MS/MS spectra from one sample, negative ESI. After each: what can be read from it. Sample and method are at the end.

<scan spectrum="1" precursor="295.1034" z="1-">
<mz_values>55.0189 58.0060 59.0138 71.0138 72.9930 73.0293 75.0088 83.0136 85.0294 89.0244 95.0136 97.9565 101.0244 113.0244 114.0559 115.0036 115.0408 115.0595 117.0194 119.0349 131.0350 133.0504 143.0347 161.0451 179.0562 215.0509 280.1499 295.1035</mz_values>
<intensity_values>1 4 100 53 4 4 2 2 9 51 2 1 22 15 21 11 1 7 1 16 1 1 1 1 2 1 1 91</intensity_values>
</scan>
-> C11H19O9-; most likely C11H20O9 as [M-H]-. No structure assigned. Confidence 0.98. CE 27.5.

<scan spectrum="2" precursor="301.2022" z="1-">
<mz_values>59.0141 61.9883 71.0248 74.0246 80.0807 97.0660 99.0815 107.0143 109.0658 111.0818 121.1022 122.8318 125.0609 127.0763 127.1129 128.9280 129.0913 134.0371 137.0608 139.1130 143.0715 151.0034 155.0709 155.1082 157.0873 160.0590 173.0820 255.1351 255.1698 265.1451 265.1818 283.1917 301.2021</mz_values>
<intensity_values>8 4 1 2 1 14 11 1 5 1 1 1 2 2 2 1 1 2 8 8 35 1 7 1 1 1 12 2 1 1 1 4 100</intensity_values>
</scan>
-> Composition C16H29O5-; not identified further. Class: Fatty Acyls. Confidence 1.00. CE 27.5.

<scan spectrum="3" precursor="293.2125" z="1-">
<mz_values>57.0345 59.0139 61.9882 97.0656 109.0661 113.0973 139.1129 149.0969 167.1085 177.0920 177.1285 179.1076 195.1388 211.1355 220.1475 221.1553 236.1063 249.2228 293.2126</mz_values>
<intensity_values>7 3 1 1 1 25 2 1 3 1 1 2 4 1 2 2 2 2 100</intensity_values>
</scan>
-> Level 3: C18H30O3 | [M-H]- | FA 18:3;O or isomer. Belongs to fatty acid. CE 27.5.

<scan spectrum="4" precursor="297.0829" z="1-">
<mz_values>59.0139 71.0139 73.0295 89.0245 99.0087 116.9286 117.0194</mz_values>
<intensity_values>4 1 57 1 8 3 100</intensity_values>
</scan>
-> Composition C10H17O10-; not identified further. Confidence 0.99. CE 27.5.

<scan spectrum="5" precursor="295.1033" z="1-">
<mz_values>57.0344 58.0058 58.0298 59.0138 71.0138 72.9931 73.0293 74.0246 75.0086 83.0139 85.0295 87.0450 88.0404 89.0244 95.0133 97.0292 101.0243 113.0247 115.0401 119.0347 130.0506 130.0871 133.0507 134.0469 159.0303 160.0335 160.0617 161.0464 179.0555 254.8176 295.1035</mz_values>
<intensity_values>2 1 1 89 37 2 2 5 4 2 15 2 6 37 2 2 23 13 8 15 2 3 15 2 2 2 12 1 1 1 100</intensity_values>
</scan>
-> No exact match. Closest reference: Trehalose, OCC1OC(OC2OC(CO)C(O)C(O)C2O)C(O)C(O)C1O ([M-H]- 341.1089), shifted by -46.0055 (-CH2O2). So [M-H]- of C11H20O9. The link is tentative. CE 27.5.

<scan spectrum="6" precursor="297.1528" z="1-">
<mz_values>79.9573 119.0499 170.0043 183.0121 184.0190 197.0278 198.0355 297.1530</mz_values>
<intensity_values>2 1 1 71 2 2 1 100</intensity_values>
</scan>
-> C16H25O3S-; most likely C16H26O3S as [M-H]-. No structure assigned. Class: Benzene and substituted derivatives. Confidence 1.00. CE 27.5.
Possible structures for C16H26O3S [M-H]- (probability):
  4-decan-3-ylbenzenesulfonic acid, CCCCCCCC(CC)c1ccc(S(=O)(=O)O)cc1, p=0.19
  4-decan-2-ylbenzenesulfonic acid, CCCCCCCCC(C)c1ccc(S(=O)(=O)O)cc1, p=0.07
  4-decylbenzenesulfonic acid, CCCCCCCCCCc1ccc(S(=O)(=O)O)cc1, p=0.05
  4-decan-5-ylbenzenesulfonic acid, CCCCCC(CCCC)c1ccc(S(=O)(=O)O)cc1, p=0.04
  C10-LAS, CCCCCCC(CCC)c1ccc(S(=O)(=O)O)cc1, p=0.04
  not listed, p=0.61

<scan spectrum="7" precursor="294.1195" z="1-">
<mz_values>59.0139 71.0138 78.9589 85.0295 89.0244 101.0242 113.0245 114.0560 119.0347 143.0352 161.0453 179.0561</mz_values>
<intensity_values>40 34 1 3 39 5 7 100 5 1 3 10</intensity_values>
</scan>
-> Composition C11H20NO8-; not identified further. Confidence 0.96. CE 27.5.

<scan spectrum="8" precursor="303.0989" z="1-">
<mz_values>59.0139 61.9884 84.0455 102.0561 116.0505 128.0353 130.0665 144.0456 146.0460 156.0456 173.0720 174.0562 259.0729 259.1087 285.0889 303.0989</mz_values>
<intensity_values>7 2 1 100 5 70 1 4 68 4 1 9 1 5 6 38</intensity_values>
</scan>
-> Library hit: Indole-3-acetyl-L-glutamic acid; C15H16N2O5; [M-H]-; OC(=O)CCC(NC(=O)Cc1c[nH]c2ccccc12)C(=O)O. (Organic acids and derivatives > Carboxylic acids and derivatives). CE 27.5.

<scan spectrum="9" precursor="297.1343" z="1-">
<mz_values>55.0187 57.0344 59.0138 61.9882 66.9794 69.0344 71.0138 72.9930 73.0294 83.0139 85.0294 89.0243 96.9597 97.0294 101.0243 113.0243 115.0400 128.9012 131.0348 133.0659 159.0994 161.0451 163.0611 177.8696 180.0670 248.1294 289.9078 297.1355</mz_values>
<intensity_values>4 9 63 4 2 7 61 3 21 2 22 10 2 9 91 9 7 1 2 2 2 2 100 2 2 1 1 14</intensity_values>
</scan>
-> C15H21O6-; most likely C15H22O6 as [M-H]-. No structure assigned. Confidence 0.99. CE 27.5.

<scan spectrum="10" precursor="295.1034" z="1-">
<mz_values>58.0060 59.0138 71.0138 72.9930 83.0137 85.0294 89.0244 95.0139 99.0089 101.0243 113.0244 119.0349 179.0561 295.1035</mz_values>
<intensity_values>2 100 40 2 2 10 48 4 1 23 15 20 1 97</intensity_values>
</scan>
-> C11H19O9-; most likely C11H20O9 as [M-H]-. No structure assigned. Confidence 0.99. CE 27.5.

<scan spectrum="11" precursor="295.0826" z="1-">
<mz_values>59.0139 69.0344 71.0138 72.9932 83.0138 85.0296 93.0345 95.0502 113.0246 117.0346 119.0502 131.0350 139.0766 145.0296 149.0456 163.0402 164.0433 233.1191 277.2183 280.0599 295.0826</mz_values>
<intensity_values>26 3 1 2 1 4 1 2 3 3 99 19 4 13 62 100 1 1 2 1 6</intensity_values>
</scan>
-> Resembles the [M-H]- spectrum of 2-({6-O-[(2E)-3-(4-Hydroxyphenyl)-2-propenoyl]-beta-D-glucopyranosyl}oxy)-3-phenylacrylic acid (O=C(C=Cc1ccc(O)cc1)OCC1OC(OC(=Cc2ccccc2)C(=O)O)C(O)C(O)C1O, m/z 471.1297); the precursor differs by -C10H8O3. Ion C14H15O7-, neutral C14H16O7. The scaffold is a hypothesis. CE 27.5.

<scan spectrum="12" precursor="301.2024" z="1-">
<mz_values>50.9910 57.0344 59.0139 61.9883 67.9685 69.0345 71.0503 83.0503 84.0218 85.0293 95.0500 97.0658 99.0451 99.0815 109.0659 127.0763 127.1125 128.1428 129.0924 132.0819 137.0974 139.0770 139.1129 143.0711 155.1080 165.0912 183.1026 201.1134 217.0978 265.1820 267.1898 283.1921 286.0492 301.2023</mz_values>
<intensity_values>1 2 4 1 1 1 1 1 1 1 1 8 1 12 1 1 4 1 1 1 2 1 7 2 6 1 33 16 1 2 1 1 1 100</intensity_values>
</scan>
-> Composition C16H29O5-; not identified further. Class: Fatty Acyls. Confidence 1.00. CE 27.5.

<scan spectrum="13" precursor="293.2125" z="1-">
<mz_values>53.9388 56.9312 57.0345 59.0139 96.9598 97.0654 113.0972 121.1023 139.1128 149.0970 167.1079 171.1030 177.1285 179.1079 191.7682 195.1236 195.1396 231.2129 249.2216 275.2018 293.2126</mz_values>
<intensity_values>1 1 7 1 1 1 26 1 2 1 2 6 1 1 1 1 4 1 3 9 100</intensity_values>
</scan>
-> Tentative: FA 18:3;O (C18H30O3, [M-H]-). Compound class: fatty acid. CE 27.5.

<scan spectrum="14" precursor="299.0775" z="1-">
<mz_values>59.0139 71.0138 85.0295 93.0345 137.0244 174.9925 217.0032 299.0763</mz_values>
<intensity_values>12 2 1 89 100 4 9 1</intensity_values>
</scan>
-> C13H15O8-; most likely C13H16O8 as [M-H]-. No structure assigned. Class: Organooxygen compounds. Confidence 0.99. CE 27.5.
Possible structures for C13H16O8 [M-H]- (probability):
  Benzoic acid + 1O, O-Hex, O=C(O)c1ccc(OC2OC(CO)C(O)C(O)C2O)cc1, p=0.15
  not listed, p=0.85

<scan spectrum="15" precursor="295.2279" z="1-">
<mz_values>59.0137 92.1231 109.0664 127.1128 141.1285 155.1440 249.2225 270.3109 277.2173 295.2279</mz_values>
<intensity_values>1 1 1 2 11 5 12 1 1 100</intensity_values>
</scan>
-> FA 18:2;O, C18H32O3, [M-H]- (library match). Class: fatty acid. CE 27.5.

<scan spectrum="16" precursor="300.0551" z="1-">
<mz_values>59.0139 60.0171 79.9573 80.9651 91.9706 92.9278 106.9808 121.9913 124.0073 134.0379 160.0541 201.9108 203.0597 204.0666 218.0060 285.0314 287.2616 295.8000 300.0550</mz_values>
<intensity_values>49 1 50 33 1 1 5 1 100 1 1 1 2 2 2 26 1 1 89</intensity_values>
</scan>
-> C12H14NO6S-; most likely C12H15NO6S as [M-H]-. No structure assigned. Class: Cinnamic acids and derivatives. Confidence 0.97. CE 27.5.
Possible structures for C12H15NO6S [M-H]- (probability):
  COc1cc(C=CC(=O)NCCS(=O)(=O)O)ccc1O (in silico), p=0.06
  COc1ccc(C=CC(=O)NCCS(=O)(=O)O)cc1O (in silico), p=0.04
  not listed, p=0.90

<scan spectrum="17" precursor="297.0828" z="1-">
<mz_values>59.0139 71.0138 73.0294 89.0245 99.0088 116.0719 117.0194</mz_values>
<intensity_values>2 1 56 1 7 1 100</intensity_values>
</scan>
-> Composition C10H17O10-; not identified further. Confidence 0.99. CE 27.5.

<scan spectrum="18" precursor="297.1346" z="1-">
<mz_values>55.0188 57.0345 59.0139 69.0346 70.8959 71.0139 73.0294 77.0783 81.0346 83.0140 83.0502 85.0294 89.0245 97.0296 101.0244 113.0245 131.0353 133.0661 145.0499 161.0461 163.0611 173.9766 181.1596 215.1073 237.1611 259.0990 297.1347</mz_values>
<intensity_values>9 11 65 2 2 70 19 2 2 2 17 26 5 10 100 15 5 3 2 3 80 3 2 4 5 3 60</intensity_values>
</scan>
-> C15H21O6-; most likely C15H22O6 as [M-H]-. No structure assigned. Confidence 0.98. CE 27.5.

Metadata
Species named by the depositors: Zea mays
Instrument: Q Exactive
Data set: Reference metabolome of Zea mays, several tissues, redundant spectra removed
